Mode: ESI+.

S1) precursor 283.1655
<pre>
<55.0548, 42> C4H7+
<70.0656, 44> C4H8N+
<72.0812, 17> C4H10N+
<83.0606, 154> C4H7N2+
<84.0809, 27> C5H10N+
<86.0966, 15> C5H12N+
<87.0441, 14> C4H7O2+
<95.0605, 22> C5H7N2+
<98.0602, 16> C5H8NO+
<101.0598, 44> C5H9O2+
<105.0336, 22> C7H5O+
<105.0700, 48> C8H9+
<121.0650, 16> C8H9O+
<122.0715, 15>
<126.0917, 42> C7H12NO+
<127.1232, 15> C7H15N2+
<134.0966, 154> C9H12N+
<136.0393, 16> C7H6NO2+
<140.0709, 18> C7H10NO2+
<152.0321, 50>
<154.0842, 35>
<155.1181, 86> C8H15N2O+
<156.1216, 24>
<160.0756, 14>
<163.0754, 36> C10H11O2+
<166.0865, 15> C9H12NO2+
<170.0435, 14>
<183.1130, 237> C9H15N2O2+
<184.1163, 28>
<188.0704, 14> C11H10NO2+ loss of C3H13NO2
<205.0474, 20>
<237.1597, 25> C13H21N2O2+ loss of CH2O2
<239.1486, 13>
<265.1172, 17>
<266.1390, 20> C14H20NO4+ loss of NH3
<283.1656, 1000> C14H23N2O4+ (precursor)
</pre>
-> Best ion formula, uncertain: C14H23N2O4+. RT 0.9 min.

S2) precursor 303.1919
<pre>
<70.0656, 78> C4H8N+
<72.0812, 237> C4H10N+
<84.0810, 152> C5H10N+
<86.0603, 52> C4H8NO+
<86.0966, 399> C5H12N+
<87.0442, 117> C4H7O2+
<98.0602, 128> C5H8NO+
<111.1171, 57> C8H15+
<114.0915, 49> C6H12NO+
<126.0916, 919> C7H12NO+
<127.0948, 64>
<128.1072, 123> C7H14NO+
<132.1021, 80> C6H14NO2+
<144.1021, 131> C7H14NO2+
<154.0865, 58> C8H12NO2+
<154.1228, 48> C9H16NO+
<159.1133, 113> C7H15N2O2+
<179.0705, 104>
<185.1649, 137> C10H21N2O+
<213.1601, 51> C11H21N2O2+ loss of C3H6O3
<216.1024, 122>
<217.1059, 86>
<239.1758, 277> C13H23N2O2+ loss of CH2O2 + H2O
<240.1791, 53>
<245.1292, 88>
<285.1812, 1000> C14H25N2O4+ loss of H2O
<286.1846, 160>
</pre>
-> Ion C14H27N2O5+, likely [M+H]+ of C14H26N2O5; structure open. Likely class: Carboxylic acids and derivatives. RT 0.8 min.

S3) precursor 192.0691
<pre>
<55.0184, 150> C3H3O+
<86.0602, 708> C4H8NO+
<102.0373, 71> C4H8NS+ loss of C3H6O3
<105.0006, 237> C3H5O2S+ loss of C4H9NO
<115.0214, 69> C5H7OS+ loss of C2H7NO2
<132.0480, 1000> C5H10NOS+ loss of C2H4O2
<133.0320, 381> C5H9O2S+ loss of C2H5NO
<133.0513, 52>
<146.0603, 61>
<147.0636, 210>
<174.0587, 79> C7H12NO2S+ loss of H2O
</pre>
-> Composition C7H14NO3S+; not identified further. Likely class: Carboxylic acids and derivatives. RT 0.8 min.

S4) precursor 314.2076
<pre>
<70.0655, 46> C4H8N+
<72.0811, 47> C4H10N+
<84.0809, 41> C5H10N+
<105.0337, 123> C7H5O+
<110.0714, 154> C5H8N3+
<116.0707, 47> C5H10NO2+
<149.0600, 1000> C9H9O2+
<150.0633, 47>
<156.0770, 68> C6H10N3O2+
<268.2023, 121> C14H26N3O2+ loss of CH2O2
<314.2077, 410> C15H28N3O4+ (precursor)
</pre>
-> Ion C15H28N3O4+, likely [M+H]+ of C15H27N3O4; structure open. RT 1.0 min.
Structure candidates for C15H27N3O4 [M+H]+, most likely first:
  Val-Val-Pro, CC(C)C(N)C(=O)NC(C(=O)N1CCCC1C(=O)O)C(C)C, p=0.28
  something else, p=0.72

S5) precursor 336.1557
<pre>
<70.0655, 96> C4H8N+
<72.0811, 71> C4H10N+
<84.0810, 99> C5H10N+
<86.0966, 57> C5H12N+
<96.0809, 48> C6H10N+
<98.0603, 59> C5H8NO+
<100.0759, 181> C5H10NO+
<107.0495, 44> C7H7O+
<126.0551, 54> C6H8NO2+
<128.0708, 44> C6H10NO2+
<130.0866, 53> C6H12NO2+
<136.0760, 59> C8H10NO+
<146.0602, 92> C9H8NO+
<162.0551, 126> C9H8NO2+
<176.1282, 45> C8H18NO3+
<188.0707, 102> C11H10NO2+
<206.1180, 83> C12H16NO2+
<229.0978, 47> C13H13N2O2+
<239.1033, 54> C11H15N2O4+ loss of C5H7NO
<246.1238, 216> C13H16N3O2+ loss of C3H6O3
<258.1241, 303> C14H16N3O2+ loss of C2H6O3
<259.1280, 69>
<272.1394, 62> C15H18N3O2+ loss of CH2O2 + H2O
<276.1346, 1000> C14H18N3O3+ loss of C2H4O2
<277.1382, 190>
<282.1241, 54> C16H16N3O2+ loss of 3 H2O
<300.1344, 134> C16H18N3O3+ loss of 2 H2O
<306.1447, 49> C15H20N3O4+ loss of CH2O
<317.1502, 80>
<318.1443, 208> C16H20N3O4+ loss of H2O
<319.1481, 71>
<336.1562, 156> C16H22N3O5+ (precursor)
</pre>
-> Composition C16H22N3O5+; not identified further. RT 1.2 min.

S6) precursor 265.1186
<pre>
<70.0655, 40> C4H8N+
<72.0812, 70> C4H10N+
<86.0966, 66> C5H12N+
<105.0336, 58> C7H5O+
<122.0714, 128>
<130.0653, 77> C9H8N+
<144.0809, 47> C10H10N+
<146.0604, 108> C9H8NO+
<148.0041, 59>
<158.0603, 1000> C10H8NO+
<159.0636, 78>
<162.0917, 73> C10H12NO+
<163.0761, 45> C10H11O2+
<175.0869, 53> C10H11N2O+ loss of C3H6O3
<178.0865, 56> C10H12NO2+ loss of C3H5NO2
<204.1022, 50> C12H14NO2+ loss of CH3NO2
<247.0958, 40>
<247.1081, 140> C13H15N2O3+ loss of H2O
<265.1182, 101> C13H17N2O4+ (precursor)
</pre>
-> Composition C13H17N2O4+; not identified further. RT 1.2 min.

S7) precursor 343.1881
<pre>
<70.0655, 95> C4H8N+
<72.0812, 42> C4H10N+
<84.0810, 42> C5H10N+
<86.0965, 69> C5H12N+
<105.0337, 684> C7H5O+
<106.0370, 42>
<130.0654, 102> C9H8N+
<136.0760, 183> C8H10NO+
<153.0661, 63> C7H9N2O2+
<155.0817, 84> C7H11N2O2+
<163.0756, 1000> C10H11O2+
<164.0789, 108>
<284.1399, 204> C16H18N3O2+ loss of CH5N3
<326.1618, 66> C17H20N5O2+ loss of NH3
<343.1884, 373> C17H23N6O2+ (precursor)
</pre>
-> Best ion formula, uncertain: C17H23N6O2+. RT 1.1 min.
Structure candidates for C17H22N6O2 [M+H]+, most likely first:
  NC(N)=NCCCC1NC(=O)C(Cc2c[nH]c3ccccc23)NC1=O, p=0.23
  something else, p=0.77

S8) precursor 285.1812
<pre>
<70.0655, 89> C4H8N+
<84.0809, 204> C5H10N+
<86.0966, 113> C5H12N+
<98.0602, 158> C5H8NO+
<105.0337, 565> C7H5O+
<105.0699, 52> C8H9+
<116.0707, 44> C5H10NO2+
<121.0649, 112> C8H9O+
<126.0551, 43> C6H8NO2+
<126.0915, 1000> C7H12NO+
<127.0949, 92>
<128.1071, 115> C7H14NO+
<132.0115, 52>
<134.0602, 128> C8H8NO+
<134.0966, 82> C9H12N+
<146.0602, 100> C9H8NO+
<151.0504, 59> C7H7N2O2+
<152.0709, 57> C8H10NO2+
<154.0862, 53> C8H12NO2+
<154.1229, 47> C9H16NO+
<156.0767, 64>
<162.0551, 241>
<170.0815, 64> C8H12NO3+
<188.0708, 505>
<189.0739, 69>
<203.9970, 97>
<205.0971, 72> C11H13N2O2+ loss of C3H12O2
<222.0076, 47>
<239.1757, 324> C13H23N2O2+ loss of CH2O2
<240.0866, 63>
<240.0982, 157>
<240.1789, 49>
<266.1389, 82>
<285.1812, 748> C14H25N2O4+ (precursor)
</pre>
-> Composition C14H25N2O4+; not identified further. RT 0.8 min.

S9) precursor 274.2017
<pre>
<70.0655, 36> C4H8N+
<72.0811, 12> C4H10N+
<86.0966, 19> C5H12N+
<93.0701, 10> C7H9+
<100.0758, 9> C5H10NO+
<109.0762, 10>
<116.0709, 31> C5H10NO2+
<116.1072, 19> C6H14NO+
<120.0809, 12> C8H10N+
<121.0648, 16> C8H9O+
<126.0220, 16>
<149.0600, 26> C9H9O2+
<152.0708, 12>
<159.0920, 13>
<166.0863, 11>
<194.0815, 14>
<194.1906, 57> C13H24N+ loss of CH4O4
<195.1943, 8>
<196.1699, 113> C12H22NO+ loss of C2H6O3
<197.1732, 12>
<212.2011, 14> C13H26NO+ loss of CH2O3
<214.1805, 20> C12H24NO2+ loss of C2H4O2
<216.1236, 34> C10H18NO4+ loss of C4H10
<220.1699, 16> C14H22NO+ loss of 3 H2O
<238.1804, 20> C14H24NO2+ loss of 2 H2O
<246.0798, 13>
<256.1911, 208> C14H26NO3+ loss of H2O
<257.1947, 42>
<274.2017, 1000> C14H28NO4+ (precursor)
</pre>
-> Ion C14H28NO4+, likely [M+H]+ of C14H27NO4; structure open. RT 1.2 min.
Structure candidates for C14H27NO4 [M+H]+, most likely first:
  CC1NC(CCCCCC(O)CC(=O)O)CCC1O (in silico), p=0.12
  CCCC(O)CC1CCCC(CC(O)CC(=O)O)N1 (in silico), p=0.03
  something else, p=0.85

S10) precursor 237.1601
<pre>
<55.0548, 77> C4H7+
<72.0811, 547> C4H10N+
<101.0598, 107> C5H9O2+
<105.0337, 64> C7H5O+
<121.0649, 112> C8H9O+
<137.1075, 191> C8H13N2+
<149.0599, 433> C9H9O2+ loss of C4H12N2
<188.0345, 47>
<192.0657, 126>
<206.0451, 59>
<220.1335, 1000> C13H18NO2+ loss of NH3
<221.1370, 149>
<237.1600, 870> C13H21N2O2+ (precursor)
</pre>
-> Ion C13H21N2O2+, likely [M+H]+ of C13H20N2O2; structure open. RT 0.9 min.
Structure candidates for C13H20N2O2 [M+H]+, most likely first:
  N-(4-aminobutyl)-3-(4-hydroxyphenyl)propanimidic acid, NCCCCNC(=O)CCc1ccc(O)cc1, p=0.23
  N-(4-aminobutyl)-3-(2-hydroxyphenyl)propanamide, NCCCCNC(=O)CCc1ccccc1O, p=0.12
  something else, p=0.65

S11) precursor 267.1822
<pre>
<72.0811, 54> C4H10N+
<86.0966, 107> C5H12N+
<95.0605, 210> C5H7N2+
<105.0337, 55> C7H5O+
<112.0871, 1000> C5H10N3+
<113.0904, 54>
<128.1071, 192> C7H14NO+
<134.0966, 176> C9H12N+
<163.0756, 44> C10H11O2+
<249.1713, 102> C13H21N4O+ loss of H2O
<250.1441, 58>
<267.1821, 187> C13H23N4O2+ (precursor)
</pre>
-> Ion C13H23N4O2+, likely [M+H]+ of C13H22N4O2; structure open. RT 0.8 min.
Structure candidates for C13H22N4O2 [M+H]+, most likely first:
  CC(=O)NC(CC(C)C)C(=O)NCCc1cnc[nH]1 (in silico), p=0.05
  CCC(=O)NC(C(=O)NCCc1cnc[nH]1)C(C)C (in silico), p=0.03
  CCC(C)C(NC(C)=O)C(=O)NCCc1cnc[nH]1 (in silico), p=0.03
  something else, p=0.89

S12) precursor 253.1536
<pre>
<55.0548, 69> C4H7+
<60.0449, 528> C2H6NO+
<69.0702, 89> C5H9+
<70.0655, 70> C4H8N+
<81.0700, 67> C6H9+
<84.0810, 120> C5H10N+
<85.0649, 84> C5H9O+
<87.0442, 101> C4H7O2+
<97.0649, 73> C6H9O+
<104.0707, 97> C4H10NO2+
<105.0700, 135> C8H9+
<108.0809, 66> C7H10N+
<120.0809, 645> C8H10N+
<121.0843, 73>
<136.0759, 117> C8H10NO+
<137.0598, 107> C8H9O2+
<140.0344, 526>
<140.0685, 119> C5H11NNaO2+
<149.0600, 114>
<151.0756, 116> C9H11O2+
<154.0847, 134> C6H13NNaO2+ loss of C5H9NO
<160.0757, 78>
<166.0865, 911> C9H12NO2+ loss of C2H10NNaO
<167.0901, 130>
<175.1233, 61> C11H15N2+ loss of H7NaO3
<197.1174, 107> C11H17O3+ loss of H5N2Na
<207.1130, 229>
<209.1289, 149>
<210.1123, 70>
<226.1557, 78>
<235.1078, 106>
<235.1441, 94>
<236.0922, 110>
<236.1288, 94>
<237.1604, 64>
<253.1539, 1000> C11H22N2NaO3+ (precursor)
</pre>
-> Ion C11H22N2NaO3+, likely [M+Na]+ of C11H22N2O3; structure open. Likely class: Carboxylic acids and derivatives. RT 0.8 min.
Structure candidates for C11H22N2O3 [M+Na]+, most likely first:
  ValylIsoleucine, CCC(C)C(NC(=O)C(N)C(C)C)C(=O)O, p=0.05
  Valylleucine, CC(C)CC(NC(=O)C(N)C(C)C)C(=O)O, p=0.04
  H-Ile-Val-OH, CCC(C)C(N)C(=O)NC(C(=O)O)C(C)C, p=0.03
  Leucylvaline, CC(C)CC(N)C(=O)NC(C(=O)O)C(C)C, p=0.03
  something else, p=0.85

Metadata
Organism or sample type: Mus musculus
Acquired on: Q Exactive
Material: feces
Method: C18 positive mode DDA Q Exactive
Data set: Maternal Infant Mouse Antibiotics
Accession: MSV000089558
